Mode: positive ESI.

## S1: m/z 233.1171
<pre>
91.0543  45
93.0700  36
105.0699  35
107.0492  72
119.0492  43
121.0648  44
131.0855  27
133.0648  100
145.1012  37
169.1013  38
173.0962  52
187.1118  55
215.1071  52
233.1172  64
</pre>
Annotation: Composition C14H17O3+; not identified further. Confidence 1.00. It comes off at 194 s.
Peaks:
  91.0543 C7H7+
  93.0700 C7H9+
  105.0699 C8H9+
  107.0492 C7H7O+
  119.0492 C8H7O+
  121.0648 C8H9O+
  131.0855 C10H11+
  133.0648 C9H9O+
  145.1012 C11H13+
  169.1013 C13H13+
  173.0962 C12H13O+
  187.1118 C13H15O+
  215.1071 C14H15O2+
  233.1172 C14H17O3+ precursor

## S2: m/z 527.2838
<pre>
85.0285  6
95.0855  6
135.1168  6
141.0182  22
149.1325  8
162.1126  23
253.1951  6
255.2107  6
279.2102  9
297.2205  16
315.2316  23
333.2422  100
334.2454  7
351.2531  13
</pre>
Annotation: Likely formula C27H42O10 ([M+H]+, ion C27H43O10+). Confidence 0.94. It comes off at 194 s.
Chance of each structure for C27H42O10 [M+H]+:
  CC12CC(=O)C3C(CCC4CC(OC5OC(C(=O)O)C(O)C(O)C5O)CCC43C)C1CCC2C(O)CO (8%)
  CC12CCC(O)CC1CCC1C2CCC2(C)C1CCC2(O)C(=O)COC1OC(C(=O)O)C(O)C(O)C1O (4%)
  not listed (88%)
Peaks:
  85.0285 C4H5O2+
  95.0855 C7H11+
  135.1168 C10H15+
  141.0182 C6H5O4+
  149.1325 C11H17+
  253.1951 C19H25+
  255.2107 C19H27+
  279.2102 C21H27+
  297.2205 C21H29O+
  315.2316 C21H31O2+
  333.2422 C21H33O3+
  351.2531 C21H35O4+

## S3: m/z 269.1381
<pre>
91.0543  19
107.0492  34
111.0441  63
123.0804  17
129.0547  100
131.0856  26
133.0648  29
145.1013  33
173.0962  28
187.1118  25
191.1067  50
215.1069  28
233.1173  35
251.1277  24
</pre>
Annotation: Likely formula C14H20O5 ([M+H]+, ion C14H21O5+). Confidence 0.81. It comes off at 195 s.
Peaks:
  91.0543 C7H7+
  107.0492 C7H7O+
  111.0441 C6H7O2+
  123.0804 C8H11O+
  129.0547 C6H9O3+
  131.0856 C10H11+
  133.0648 C9H9O+
  145.1013 C11H13+
  173.0962 C12H13O+
  187.1118 C13H15O+
  191.1067 C12H15O2+
  215.1069 C14H15O2+
  233.1173 C14H17O3+
  251.1277 C14H19O4+

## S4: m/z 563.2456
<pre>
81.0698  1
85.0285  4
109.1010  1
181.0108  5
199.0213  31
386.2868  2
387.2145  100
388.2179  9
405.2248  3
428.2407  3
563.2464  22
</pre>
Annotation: Likely formula C27H40O11 ([M+Na]+, ion C27H40NaO11+). Confidence 0.98. It comes off at 195 s.
Chance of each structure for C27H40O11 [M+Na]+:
  Tetrahydroaldosterone-3-glucuronide, CC12CCC(OC3OC(C(=O)O)C(O)C(O)C3O)CC1CCC1C2C2CC3(C(O)O2)C(C(=O)CO)CCC13 (17%)
  CC12CCC(O)CC1CCC1C2C(=O)CC2(C)C1CCC2(O)C(=O)COC1OC(C(=O)O)C(O)C(O)C1O (12%)
  not listed (71%)
Peaks:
  181.0108 C6H6NaO5+
  199.0213 C6H8NaO6+
  387.2145 C21H32NaO5+
  563.2464 C27H40NaO11+ precursor

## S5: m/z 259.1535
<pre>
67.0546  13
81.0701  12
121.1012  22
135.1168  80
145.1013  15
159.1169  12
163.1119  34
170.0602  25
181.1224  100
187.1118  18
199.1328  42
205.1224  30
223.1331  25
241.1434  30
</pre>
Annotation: C13H23O5+ fits the precursor and fragments; [M+H]+ of C13H22O5. Structure not assigned. It comes off at 196 s.
Peaks:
  67.0546 C5H7+
  81.0701 C6H9+
  121.1012 C9H13+
  135.1168 C10H15+
  145.1013 C11H13+
  159.1169 C12H15+
  163.1119 C11H15O+
  181.1224 C11H17O2+
  187.1118 C13H15O+
  199.1328 C11H19O3+
  205.1224 C13H17O2+
  223.1331 C13H19O3+
  241.1434 C13H21O4+

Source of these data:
Sample origin: Homo sapiens
Acquired on: Q Exactive
Preparation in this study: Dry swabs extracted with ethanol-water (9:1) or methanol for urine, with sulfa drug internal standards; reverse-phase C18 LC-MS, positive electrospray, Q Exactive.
Extract: methanol
Method: C18 positive ESI, Q Exactive
Clinical group: healthy
Material: urine
Study: Amerindians UrbanizationGradient
